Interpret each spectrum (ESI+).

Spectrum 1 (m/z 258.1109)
60.083 8% / 86.097 5% <C5H12N+> / 104.107 100% <C5H14NO+> / 105.111 11% / 124.998 5% <C2H6O4P+> / 166.063 12% / 184.072 5% <C5H15NO4P+>
Interpretation: [M+H]+, C8H20NO6P, C[N+](C)(C)CCOP(=O)([O-])OCC(O)CO, Glycero-3-phosphocholine [level 2]. Class: Lipids and lipid-like molecules > Glycerophospholipids. RT = 1.3 min

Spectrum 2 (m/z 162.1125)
55.054 12% <C4H7+> / 69.033 22% <C4H5O+> / 71.048 17% <C4H7O+> / 84.081 100% <C5H10N+> / 84.959 27% / 98.011 12% / 98.096 11% <C6H12N+> / 99.043 19% <C5H7O2+> / 100.075 12% <C5H10NO+> / 103.039 16% <C4H7O3+> / 114.994 19% / 116.025 15% / 144.102 47% <C7H14NO2+> / 162.111 94% <C7H16NO3+ precursor>
Interpretation: The ion is C7H16NO3+. Estimated probability 0.95. RT = 1.4 min

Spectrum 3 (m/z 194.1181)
56.965 6% / 58.064 49% <C3H8N+> / 60.073 6% / 84.961 26% / 104.991 4% / 133.006 4% / 135.044 100% <C8H7O2+> / 136.049 10% / 150.955 7% / 159.926 9% / 166.958 4% / 167.902 14% / 176.036 5% / 194.118 81% <C11H16NO2+ precursor>
Interpretation: The ion is C11H16NO2+. Estimated probability 1.00. RT = 3.1 min.
Possible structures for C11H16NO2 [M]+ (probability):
  (4-carboxyphenyl)methyl-trimethylazanium, C[N+](C)(C)Cc1ccc(C(=O)O)cc1 (0.36)
  (3-carboxyphenyl)methyl-trimethylazanium, C[N+](C)(C)Cc1cccc(C(=O)O)c1 (0.05)
  something else (0.59)

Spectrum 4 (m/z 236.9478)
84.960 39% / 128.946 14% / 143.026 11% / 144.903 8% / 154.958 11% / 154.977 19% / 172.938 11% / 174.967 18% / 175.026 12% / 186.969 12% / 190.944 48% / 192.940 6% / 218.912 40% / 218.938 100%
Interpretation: No confident match or formula. RT = 4.7 min

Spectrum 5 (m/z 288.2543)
57.069 10% <C4H9+> / 71.084 7% <C5H11+> / 85.100 10% <C6H13+> / 88.076 5% <C4H10NO+> / 113.096 17% <C7H13O+> / 176.078 5% / 180.966 5% / 183.173 13% <C12H23O+> / 210.923 5% / 246.951 6% / 262.859 4% / 270.245 8% <C16H32NO2+> / 271.092 4% / 288.254 100% <C16H34NO3+ precursor>
Interpretation: The ion is C16H34NO3+. Estimated probability 0.92. RT = 10.9 min.
Possible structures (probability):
  Lauryl diethanolamide, CCCCCCCCCCCC(=O)N(CCO)CCO as [M+H]+ (0.07)
  2-keto palmitic acid, CCCCCCCCCCCCCCC(=O)C(=O)O as [M+NH4]+ (0.03)
  N-[2-(2-hydroxyethoxy)ethyl]dodecanamide, CCCCCCCCCCCC(=O)NCCOCCO as [M+H]+ (0.03)
  something else (0.87)

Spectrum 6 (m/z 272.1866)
57.070 23% <C4H9+> / 106.086 5% / 109.102 4% <C8H13+> / 137.096 5% <C9H13O+> / 153.089 5% / 193.157 5% <C13H21O+> / 195.139 100% <C12H19O2+> / 255.159 25% <C14H23O4+>
Interpretation: The ion is C14H26NO4+. Estimated probability 1.00. RT = 13.0 min

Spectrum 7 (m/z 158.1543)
57.070 60% <C4H9+> / 84.960 6% / 102.092 63% <C5H12NO+> / 103.095 3% / 110.993 4% / 116.110 5% / 158.154 100% <C9H20NO+ precursor>
Interpretation: Ion C9H20NO+, likely [M+H]+ of C9H19NO; structure open. Estimated probability 0.95. RT = 13.0 min

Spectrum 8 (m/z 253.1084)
55.017 100% <C3H3O+> / 105.068 19% <C8H9+> / 121.025 16% / 142.986 14% / 174.953 36% / 185.024 21% / 188.973 12% / 189.091 29% <C12H13O2+> / 207.065 41% <C11H11O4+> / 207.095 18% / 217.088 42% <C13H13O3+> / 220.927 15% / 234.952 13% / 235.099 15% <C13H15O4+>
Interpretation: The ion is C13H17O5+. Estimated probability 0.93. RT = 13.1 min

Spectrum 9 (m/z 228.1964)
67.053 44% <C5H7+> / 81.068 44% <C6H9+> / 83.085 100% <C6H11+> / 95.085 88% <C7H11+> / 96.927 32% / 97.101 19% <C7H13+> / 107.085 23% <C8H11+> / 109.101 50% <C8H13+> / 125.096 17% <C8H13O+> / 147.113 18% / 175.150 19% / 192.112 43% / 193.156 26% / 209.962 18%
Interpretation: The ion is C13H26NO2+. Estimated probability 1.00. RT = 13.2 min

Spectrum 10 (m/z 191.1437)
57.034 16% <C3H5O+> / 75.024 9% / 81.951 8% / 84.958 11% / 105.069 10% <C8H9+> / 109.100 15% <C8H13+> / 119.084 18% <C9H11+> / 123.083 8% / 133.103 29% <C10H13+> / 135.079 15% <C9H11O+> / 149.092 8% / 173.137 13% / 175.110 17% <C12H15O+> / 191.142 100% <C13H19O+ precursor>
Interpretation: The ion is C13H19O+. Estimated probability 0.95. RT = 14.6 min

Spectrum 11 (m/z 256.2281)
55.054 40% <C4H7+> / 57.071 27% <C4H9+> / 67.056 28% <C5H7+> / 81.069 43% <C6H9+> / 83.087 100% <C6H11+> / 93.067 23% / 95.085 87% <C7H11+> / 97.100 24% <C7H13+> / 107.083 26% / 109.100 35% <C8H13+> / 121.101 32% <C9H13+> / 133.100 36% <C10H13+> / 135.078 24% / 151.112 26%
Interpretation: The ion is C15H30NO2+. Estimated probability 0.99. RT = 14.8 min

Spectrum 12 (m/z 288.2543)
71.086 8% <C5H11+> / 73.029 13% <C3H5O2+> / 83.087 7% <C6H11+> / 88.076 23% <C4H10NO+> / 102.053 10% <C4H8NO2+> / 116.108 7% <C6H14NO+> / 120.064 25% <C4H10NO3+> / 126.968 10% / 137.980 12% / 180.920 16% / 242.247 49% <C15H32NO+> / 243.252 11% / 270.241 24% <C16H32NO2+> / 288.254 100% <C16H34NO3+ precursor>
Interpretation: Ion C16H34NO3+, likely [M+H]+ of C16H33NO3; structure open. Class: Carboxylic acids and derivatives. Estimated probability 0.84. RT = 15.0 min

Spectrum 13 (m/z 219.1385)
57.070 25% <C4H9+> / 71.050 7% <C4H7O+> / 71.087 7% <C5H11+> / 84.960 8% / 119.085 6% <C9H11+> / 121.065 6% <C8H9O+> / 121.937 10% / 131.087 4% <C10H11+> / 136.111 6% / 163.076 21% <C10H11O2+> / 163.106 5% / 168.991 6% / 173.137 6% / 219.138 100% <C14H19O2+ precursor>
Interpretation: The ion is C14H19O2+. Estimated probability 0.96. RT = 15.2 min

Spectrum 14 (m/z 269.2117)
57.069 100% <C4H9+> / 67.055 68% <C5H7+> / 69.068 40% <C5H9+> / 71.083 52% / 81.071 83% <C6H9+> / 97.064 42% <C6H9O+> / 113.098 40% / 119.084 44% / 123.118 41% <C9H15+> / 135.118 57% <C10H15+> / 153.128 50% <C10H17O+> / 215.183 50% / 218.937 40% / 251.200 70% <C16H27O2+>
Interpretation: The ion is C16H29O3+. Estimated probability 0.92. RT = 15.3 min

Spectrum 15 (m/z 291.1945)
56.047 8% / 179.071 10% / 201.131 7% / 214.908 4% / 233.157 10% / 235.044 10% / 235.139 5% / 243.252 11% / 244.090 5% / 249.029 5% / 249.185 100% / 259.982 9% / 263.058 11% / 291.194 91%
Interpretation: The ion is C16H28NaO3+. Another ion of the same compound would help confirm this. Estimated probability 0.90. RT = 15.3 min

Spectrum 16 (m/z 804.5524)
57.070 13% <C4H9+> / 81.069 14% <C6H9+> / 86.096 46% <C5H12N+> / 146.981 65% <C2H5NaO4P+> / 184.075 12% / 218.166 12% / 223.190 7% / 489.242 9% / 547.017 8% / 599.507 12% / 621.485 84% / 745.482 63% <C41H71NaO8P+> / 746.490 13% / 804.553 100% <C44H80NNaO8P+ precursor>
Interpretation: Ion C44H80NNaO8P+, likely [M+Na]+ of C44H80NO8P; structure open. Estimated probability 0.90. RT = 15.5 min

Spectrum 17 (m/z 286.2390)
57.071 68% <C4H9+> / 69.071 36% <C5H9+> / 81.069 83% <C6H9+> / 93.068 41% / 95.086 93% <C7H11+> / 97.063 32% <C6H9O+> / 97.101 38% <C7H13+> / 121.099 51% / 123.117 41% <C9H15+> / 135.116 65% <C10H15+> / 137.131 54% <C10H17+> / 155.144 57% <C10H19O+> / 251.202 100% <C16H27O2+> / 269.210 43% <C16H29O3+>
Interpretation: Ion C16H32NO3+, likely [M+NH4]+ of C16H28O3; structure open. Estimated probability 0.93. RT = 15.7 min

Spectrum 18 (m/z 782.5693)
86.095 10% <C5H12N+> / 146.982 12% <C2H5NaO4P+> / 184.074 100% / 577.516 5% / 599.500 8% / 723.494 21% <C39H73NaO8P+> / 724.496 4% / 782.568 32% <C42H82NNaO8P+ precursor>
Interpretation: The ion is C42H82NNaO8P+. Class: Glycerophospholipids. Estimated probability 0.97. RT = 15.8 min

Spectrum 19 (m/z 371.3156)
57.070 41% <C4H9+> / 59.031 10% / 71.086 13% <C5H11+> / 107.070 10% <C4H11O3+> / 111.045 67% <C6H7O2+> / 129.055 100% <C6H9O3+> / 130.157 15% / 147.064 26% <C6H11O4+> / 185.008 9% / 239.143 12% / 339.131 9% / 339.195 14% / 356.250 8% / 371.313 33% <C22H43O4+ precursor>
Interpretation: The ion is C22H43O4+. Estimated probability 0.98. RT = 15.9 min

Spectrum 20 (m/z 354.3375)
57.070 58% <C4H9+> / 69.070 55% <C5H9+> / 81.070 46% <C6H9+> / 83.086 100% <C6H11+> / 85.101 36% <C6H13+> / 95.085 82% <C7H11+> / 97.101 35% <C7H13+> / 109.097 25% / 114.090 33% <C6H12NO+> / 123.116 31% <C9H15+> / 133.102 37% <C10H13+> / 228.195 38% <C13H26NO2+> / 272.996 29% / 319.302 38% <C22H39O+>
Interpretation: Ion formula probably C22H44NO2+. Estimated probability 0.83. RT = 16.0 min

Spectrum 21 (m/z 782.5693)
86.097 4% <C5H12N+> / 146.981 16% <C2H5NaO4P+> / 184.074 100% / 185.075 4% / 599.500 15% / 723.493 24% <C39H73NaO8P+> / 724.498 4% / 782.572 46% <C42H82NNaO8P+ precursor>
Interpretation: The ion is C42H82NNaO8P+. Class: Glycerophospholipids. Estimated probability 0.97. RT = 16.3 min

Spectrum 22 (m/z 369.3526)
55.055 29% <C4H7+> / 71.085 45% <C5H11+> / 83.023 20% / 109.101 48% <C8H13+> / 123.115 41% <C9H15+> / 135.117 41% <C10H15+> / 147.117 59% <C11H15+> / 149.132 40% <C11H17+> / 161.132 58% <C12H17+> / 175.147 67% <C13H19+> / 200.198 19% / 287.276 19% <C21H35+> / 327.076 38% / 369.356 100% <C27H45+ precursor>
Interpretation: The ion is C27H45+. Estimated probability 0.93. RT = 16.3 min.
Possible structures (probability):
  CC(C)CCCC(C)C1CCC2C3C=CC4=CCCCC4(C)C3CCC12C as [M+H]+ (0.11)
  Cholesterol, CC(C)CCCC(C)C1CCC2C3CC=C4CC(O)CCC4(C)C3CCC12C as [M+H-H2O]+ (0.05)
  something else (0.84)

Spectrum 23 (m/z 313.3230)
56.055 3% / 57.070 18% <C4H9+> / 65.038 4% <C5H5+> / 67.053 3% <C5H7+> / 71.087 5% <C5H11+> / 74.096 54% <C4H12N+> / 91.056 10% <C7H7+> / 111.044 5% / 111.080 4% <C7H11O+> / 149.024 11% / 214.253 34% <C14H32N+> / 262.933 3% / 281.160 2% / 313.323 100% <C19H41N2O+ precursor>
Interpretation: Ion C19H41N2O+, likely [M+H]+ of C19H40N2O; structure open. Class: Organic carbonic acids and derivatives. Estimated probability 0.96. RT = 16.4 min.
Possible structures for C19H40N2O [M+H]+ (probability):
  1-butyl-3-tetradecylurea, CCCCCCCCCCCCCCNC(=O)NCCCC (0.30)
  something else (0.70)

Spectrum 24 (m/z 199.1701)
69.071 12% <C5H9+> / 84.959 6% / 111.117 50% <C8H15+> / 131.003 3% / 152.995 5% / 199.169 100% <C12H23O2+ precursor>
Interpretation: Ion C12H23O2+, likely [M+H]+ of C12H22O2; structure open. Estimated probability 0.95. RT = 16.4 min.
Possible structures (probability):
  1-Octen-3-yl butyrate, C=CC(CCCCC)OC(=O)CCC as [M+H]+ (0.35)
  CC(C)C(=O)OCC(C)(C)C(O)C(C)C as [M+H-H2O]+ (0.03)
  something else (0.62)

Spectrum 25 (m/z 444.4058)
57.070 7% <C4H9+> / 71.086 12% <C5H11+> / 121.103 6% <C9H13+> / 139.113 13% <C9H15O+> / 185.117 100% <C10H17O3+> / 349.168 11% / 381.194 7%
Interpretation: Ion C26H54NO4+, likely [M+NH4]+ of C26H50O4; structure open. Class: Fatty Acyls. Estimated probability 0.91. RT = 17.2 min.
Possible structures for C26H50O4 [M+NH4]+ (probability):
  bis (2ethylhexyl) sebacate, CCCCC(CC)COC(=O)CCCCCCCCC(=O)OCC(CC)CCCC (0.10)
  bis(2,2,4-trimethylpentyl) decanedioate, CC(C)CC(C)(C)COC(=O)CCCCCCCCC(=O)OCC(C)(C)CC(C)C (0.03)
  something else (0.87)

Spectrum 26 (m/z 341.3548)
57.070 16% <C4H9+> / 100.077 5% <C5H10NO+> / 130.160 100% <C8H20N+> / 156.139 12% <C9H18NO+> / 295.196 7% / 341.354 36% <C21H45N2O+ precursor>
Interpretation: Ion C21H45N2O+, likely [M+H]+ of C21H44N2O; structure open. Class: Organic carbonic acids and derivatives. Estimated probability 0.99. RT = 17.2 min.
Possible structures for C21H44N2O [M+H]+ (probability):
  1,1-dibutyl-3-dodecylurea, CCCCCCCCCCCCNC(=O)N(CCCC)CCCC (0.48)
  something else (0.52)

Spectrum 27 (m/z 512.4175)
80.055 6% / 89.060 100% <C4H9O2+> / 133.085 64% <C6H13O3+> / 159.082 9% / 177.113 14% <C8H17O4+> / 283.172 5% <C12H27O7+> / 327.204 27% <C14H31O8+>
Interpretation: Ion C26H58NO8+, likely [M+NH4]+ of C26H54O8; structure open. Class: Organooxygen compounds. Estimated probability 0.94. RT = 17.3 min.
Possible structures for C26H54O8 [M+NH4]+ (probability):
  Dodecylheptaglycol, CCCCCCCCCCCCOCCOCCOCCOCCOCCOCCOCCO (0.30)
  CCCCCCCCCCC(C)OCCOCCOCCOCCOCCOCCOCCO (in silico) (0.05)
  something else (0.65)

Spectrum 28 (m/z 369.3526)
71.085 46% <C5H11+> / 109.102 50% <C8H13+> / 121.102 37% <C9H13+> / 135.116 80% <C10H15+> / 136.925 37% / 147.117 70% <C11H15+> / 149.131 43% <C11H17+> / 161.132 70% <C12H17+> / 175.150 90% <C13H19+> / 189.162 67% <C14H21+> / 215.178 34% <C16H23+> / 243.207 41% / 257.230 44% / 369.354 100% <C27H45+ precursor>
Interpretation: The ion is C27H45+. Estimated probability 1.00. RT = 17.4 min

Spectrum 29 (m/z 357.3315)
57.069 9% <C4H9+> / 74.096 4% <C4H12N+> / 116.052 16% <C5H10NS+> / 130.160 100% <C8H20N+> / 172.115 17% <C9H18NS+> / 357.330 10% <C21H45N2S+ precursor>
Interpretation: Ion C21H45N2S+, likely [M+H]+ of C21H44N2S; structure open. Class: Thioureas. Estimated probability 0.96. RT = 17.5 min.
Possible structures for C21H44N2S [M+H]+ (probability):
  CCCCCCCCCCCCNC(=S)N(CCCC)CCCC (in silico) (0.22)
  something else (0.78)

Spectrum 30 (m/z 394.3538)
67.055 11% <C5H7+> / 71.087 14% <C5H11+> / 89.060 100% / 91.053 4% <C7H7+> / 95.085 6% <C7H11+> / 107.069 16% <C4H11O3+> / 133.086 40% / 151.098 18% <C6H15O4+> / 177.112 5% / 195.123 67% <C8H19O5+> / 208.137 4% / 363.119 5%
Interpretation: Ion C21H48NO5+, likely [M+NH4]+ of C21H44O5; structure open. Estimated probability 0.96. RT = 17.6 min.
Possible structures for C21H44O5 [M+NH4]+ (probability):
  2-[2-[2-(2-tridecoxyethoxy)ethoxy]ethoxy]ethanol, CCCCCCCCCCCCCOCCOCCOCCOCCO (0.13)
  2-[2-[2-(2-tridecan-7-yloxyethoxy)ethoxy]ethoxy]ethanol, CCCCCCC(CCCCCC)OCCOCCOCCOCCO (0.06)
  CCCCCCCCCCCC(C)OCCOCCOCCOCCO (in silico) (0.04)
  something else (0.77)

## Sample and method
MS platform: 6545 Q-TOF LC/MS
Run type: blank
Data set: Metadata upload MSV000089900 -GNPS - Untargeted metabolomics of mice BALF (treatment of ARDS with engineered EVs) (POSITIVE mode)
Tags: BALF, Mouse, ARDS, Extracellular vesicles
